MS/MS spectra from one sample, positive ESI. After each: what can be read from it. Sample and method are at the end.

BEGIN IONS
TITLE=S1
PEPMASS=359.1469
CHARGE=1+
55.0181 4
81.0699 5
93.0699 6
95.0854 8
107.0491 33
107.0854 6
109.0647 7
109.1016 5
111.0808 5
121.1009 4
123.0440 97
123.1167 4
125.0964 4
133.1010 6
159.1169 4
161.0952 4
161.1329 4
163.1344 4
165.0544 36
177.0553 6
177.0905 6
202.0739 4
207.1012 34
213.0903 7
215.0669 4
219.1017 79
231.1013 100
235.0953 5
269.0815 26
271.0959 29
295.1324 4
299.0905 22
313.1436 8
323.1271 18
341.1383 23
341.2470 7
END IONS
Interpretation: C20H23O6+; most likely C20H22O6 as [M+H]+. No structure assigned. Confidence 0.75. Retention time: 312 s.

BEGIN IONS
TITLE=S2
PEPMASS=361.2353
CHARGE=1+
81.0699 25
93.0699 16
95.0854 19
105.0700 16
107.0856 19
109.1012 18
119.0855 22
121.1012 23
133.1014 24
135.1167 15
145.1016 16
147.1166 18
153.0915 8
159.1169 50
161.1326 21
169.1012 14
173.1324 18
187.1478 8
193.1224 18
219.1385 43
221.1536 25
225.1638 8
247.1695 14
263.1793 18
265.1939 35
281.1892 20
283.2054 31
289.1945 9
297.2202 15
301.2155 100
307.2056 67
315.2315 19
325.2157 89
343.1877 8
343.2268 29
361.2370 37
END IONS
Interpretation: Composition C22H33O4+; not identified further. Confidence 0.99. Retention time: 310 s.

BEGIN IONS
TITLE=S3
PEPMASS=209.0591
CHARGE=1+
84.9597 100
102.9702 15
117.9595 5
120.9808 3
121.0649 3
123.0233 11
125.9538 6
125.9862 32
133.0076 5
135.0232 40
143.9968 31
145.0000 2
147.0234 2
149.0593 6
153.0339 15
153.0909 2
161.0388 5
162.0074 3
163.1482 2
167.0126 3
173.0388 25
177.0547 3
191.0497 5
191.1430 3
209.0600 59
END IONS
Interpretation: Not annotated. Retention time: 316 s.

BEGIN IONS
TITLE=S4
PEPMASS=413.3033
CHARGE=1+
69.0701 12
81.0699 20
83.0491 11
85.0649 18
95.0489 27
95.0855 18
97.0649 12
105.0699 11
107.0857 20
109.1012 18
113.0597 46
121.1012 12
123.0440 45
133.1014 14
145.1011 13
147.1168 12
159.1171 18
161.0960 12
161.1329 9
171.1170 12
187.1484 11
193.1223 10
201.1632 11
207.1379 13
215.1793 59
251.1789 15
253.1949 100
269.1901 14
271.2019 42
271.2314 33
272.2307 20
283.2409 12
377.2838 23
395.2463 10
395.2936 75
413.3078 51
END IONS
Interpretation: No annotation. Retention time: 346 s.

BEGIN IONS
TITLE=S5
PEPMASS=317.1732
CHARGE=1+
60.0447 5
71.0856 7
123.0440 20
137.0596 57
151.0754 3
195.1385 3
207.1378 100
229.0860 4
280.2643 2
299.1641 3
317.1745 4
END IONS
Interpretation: Composition C19H25O4+; not identified further. Confidence 0.98. Retention time: 327 s.

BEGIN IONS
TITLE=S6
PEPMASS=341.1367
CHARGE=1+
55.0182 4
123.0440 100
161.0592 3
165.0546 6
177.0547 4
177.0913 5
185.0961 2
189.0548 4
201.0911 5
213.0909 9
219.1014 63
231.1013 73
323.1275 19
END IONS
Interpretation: Composition C20H21O5+; not identified further. Likely class: Linear 1,3-diarylpropanoids. Confidence 0.98. Retention time: 311 s.

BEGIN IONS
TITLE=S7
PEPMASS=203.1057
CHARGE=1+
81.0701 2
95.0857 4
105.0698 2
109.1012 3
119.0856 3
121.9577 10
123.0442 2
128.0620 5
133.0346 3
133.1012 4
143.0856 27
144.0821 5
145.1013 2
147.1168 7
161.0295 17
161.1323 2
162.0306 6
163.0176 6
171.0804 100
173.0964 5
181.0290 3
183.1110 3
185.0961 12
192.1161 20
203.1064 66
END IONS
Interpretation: Composition C13H15O2+; not identified further. Confidence 0.98. Retention time: 347 s.

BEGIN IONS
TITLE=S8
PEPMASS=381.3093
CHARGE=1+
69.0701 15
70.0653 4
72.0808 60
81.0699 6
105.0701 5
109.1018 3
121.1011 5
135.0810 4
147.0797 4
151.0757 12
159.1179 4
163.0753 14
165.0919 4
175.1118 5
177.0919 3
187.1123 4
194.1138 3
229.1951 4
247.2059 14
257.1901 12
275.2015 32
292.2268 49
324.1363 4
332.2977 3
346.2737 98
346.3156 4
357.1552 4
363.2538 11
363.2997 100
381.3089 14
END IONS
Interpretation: C22H41N2O3+; most likely C22H40N2O3 as [M+H]+. No structure assigned. Confidence 0.92. Retention time: 311 s.

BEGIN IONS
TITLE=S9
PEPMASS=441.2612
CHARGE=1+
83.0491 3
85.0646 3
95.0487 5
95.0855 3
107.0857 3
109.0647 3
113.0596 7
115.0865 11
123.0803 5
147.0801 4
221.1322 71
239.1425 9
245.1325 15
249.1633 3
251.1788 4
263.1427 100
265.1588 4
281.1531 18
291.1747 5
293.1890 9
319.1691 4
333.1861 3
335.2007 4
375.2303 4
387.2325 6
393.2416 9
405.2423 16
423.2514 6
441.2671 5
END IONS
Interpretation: Composition C27H37O5+; not identified further. Confidence 1.00. Retention time: 307 s.

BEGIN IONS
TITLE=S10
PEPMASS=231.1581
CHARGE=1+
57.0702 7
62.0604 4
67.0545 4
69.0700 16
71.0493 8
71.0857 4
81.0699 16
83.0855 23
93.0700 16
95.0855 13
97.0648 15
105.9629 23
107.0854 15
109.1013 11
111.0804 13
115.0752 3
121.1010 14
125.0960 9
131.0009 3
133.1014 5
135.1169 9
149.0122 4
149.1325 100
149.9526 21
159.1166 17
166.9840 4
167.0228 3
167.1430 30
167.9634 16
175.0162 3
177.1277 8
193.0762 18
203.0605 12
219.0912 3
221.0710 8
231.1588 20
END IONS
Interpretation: [M+H]+ of C12H22O4. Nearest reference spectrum Dodecanedioic acid, O=C(O)CCCCCCCCCCC(=O)O; the fit is partial, so an isomer is as likely. Shorthand FA 12:1;O2. Chain isomers are possible. Class: Lipids and lipid-like molecules / Fatty Acyls. Retention time: 309 s.

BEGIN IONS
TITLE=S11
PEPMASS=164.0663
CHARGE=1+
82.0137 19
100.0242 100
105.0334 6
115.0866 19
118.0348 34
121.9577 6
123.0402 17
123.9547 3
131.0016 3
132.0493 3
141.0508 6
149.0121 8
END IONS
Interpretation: No annotation. Retention time: 336 s.

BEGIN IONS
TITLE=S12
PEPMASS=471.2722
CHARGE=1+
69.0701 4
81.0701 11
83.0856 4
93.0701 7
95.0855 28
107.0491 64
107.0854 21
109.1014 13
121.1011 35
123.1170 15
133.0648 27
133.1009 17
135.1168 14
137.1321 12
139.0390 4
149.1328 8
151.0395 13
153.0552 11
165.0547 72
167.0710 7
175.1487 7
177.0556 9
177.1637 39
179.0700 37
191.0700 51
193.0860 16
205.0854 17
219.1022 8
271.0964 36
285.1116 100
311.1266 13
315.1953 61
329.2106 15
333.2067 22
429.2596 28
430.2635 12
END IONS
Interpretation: C28H39O6+; most likely C28H38O6 as [M+H]+. No structure assigned. Confidence 0.94. Retention time: 334 s.

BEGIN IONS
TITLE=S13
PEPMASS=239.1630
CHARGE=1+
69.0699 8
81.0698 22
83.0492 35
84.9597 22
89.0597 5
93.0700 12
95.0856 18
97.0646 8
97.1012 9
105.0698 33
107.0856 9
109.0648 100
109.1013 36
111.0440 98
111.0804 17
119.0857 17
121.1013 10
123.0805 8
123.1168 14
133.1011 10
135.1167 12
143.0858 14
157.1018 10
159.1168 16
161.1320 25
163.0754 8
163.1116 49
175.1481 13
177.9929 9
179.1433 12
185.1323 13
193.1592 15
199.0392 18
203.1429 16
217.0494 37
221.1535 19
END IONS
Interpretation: Composition C14H23O3+; not identified further. Confidence 0.99. Retention time: 332 s.

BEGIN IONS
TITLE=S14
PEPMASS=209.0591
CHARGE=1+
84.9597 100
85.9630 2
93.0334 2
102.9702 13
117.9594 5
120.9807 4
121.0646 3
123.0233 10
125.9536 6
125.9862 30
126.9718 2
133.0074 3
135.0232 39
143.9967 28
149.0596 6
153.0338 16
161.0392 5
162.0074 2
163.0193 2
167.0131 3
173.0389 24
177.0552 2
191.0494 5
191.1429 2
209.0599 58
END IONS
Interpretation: No annotation. Retention time: 310 s.

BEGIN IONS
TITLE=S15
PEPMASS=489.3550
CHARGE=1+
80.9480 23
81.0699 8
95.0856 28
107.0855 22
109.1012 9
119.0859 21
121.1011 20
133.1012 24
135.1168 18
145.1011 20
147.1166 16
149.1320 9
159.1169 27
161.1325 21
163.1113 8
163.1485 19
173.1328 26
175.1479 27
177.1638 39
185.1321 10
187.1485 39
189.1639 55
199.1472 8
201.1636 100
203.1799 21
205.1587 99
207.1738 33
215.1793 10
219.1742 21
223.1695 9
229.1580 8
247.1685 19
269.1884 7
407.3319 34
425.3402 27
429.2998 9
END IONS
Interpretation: [M+H]+ of C30H48O5. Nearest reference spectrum euscaphic acid, CC1CCC2(C(=O)O)CCC3(C)C(=CCC4C5(C)CC(O)C(O)C(C)(C)C5CCC43C)C2C1(C)O; the fit is partial, so an isomer is as likely. Ambiguous: arjunic acid (CC1(C)CCC2(C(=O)O)CCC3(C)C(=CCC4C5(C)CC(O)C(O)C(C)(C)C5CCC43C)C2C1O) fits too. (Lipids and lipid-like molecules > Prenol lipids). Retention time: 340 s.

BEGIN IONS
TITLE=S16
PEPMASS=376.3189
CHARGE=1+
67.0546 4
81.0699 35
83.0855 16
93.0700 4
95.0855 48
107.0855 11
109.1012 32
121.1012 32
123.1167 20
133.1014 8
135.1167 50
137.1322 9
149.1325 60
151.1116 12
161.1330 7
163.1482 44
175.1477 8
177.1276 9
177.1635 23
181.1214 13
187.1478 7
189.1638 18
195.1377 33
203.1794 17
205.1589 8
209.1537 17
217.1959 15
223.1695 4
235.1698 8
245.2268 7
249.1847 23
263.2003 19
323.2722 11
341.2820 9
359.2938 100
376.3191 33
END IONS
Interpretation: Composition C24H42NO2+; not identified further. Likely class: Steroids and steroid derivatives. Confidence 1.00. Retention time: 320 s.

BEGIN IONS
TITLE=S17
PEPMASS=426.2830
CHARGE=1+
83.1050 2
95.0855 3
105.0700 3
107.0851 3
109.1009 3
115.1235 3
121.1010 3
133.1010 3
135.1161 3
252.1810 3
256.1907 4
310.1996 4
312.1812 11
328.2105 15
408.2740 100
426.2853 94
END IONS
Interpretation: Tentative composition C23H40NO6+. This ion alone may not settle the call. Confidence 0.53. Retention time: 327 s.

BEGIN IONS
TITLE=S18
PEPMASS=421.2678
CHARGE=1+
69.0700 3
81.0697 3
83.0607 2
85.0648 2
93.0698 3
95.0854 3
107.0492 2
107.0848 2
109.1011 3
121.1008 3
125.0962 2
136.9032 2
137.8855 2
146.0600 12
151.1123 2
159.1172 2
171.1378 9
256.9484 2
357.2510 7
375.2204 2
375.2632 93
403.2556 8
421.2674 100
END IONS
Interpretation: Best formula C23H36N2O5 as [M+H]+; not identified further. Retention time: 302 s.

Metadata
Organism or sample type: Ovis aries
Mass spectrometer: Q Exactive
This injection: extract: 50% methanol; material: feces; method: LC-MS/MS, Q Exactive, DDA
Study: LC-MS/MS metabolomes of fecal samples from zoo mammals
Tags: Feces
Repository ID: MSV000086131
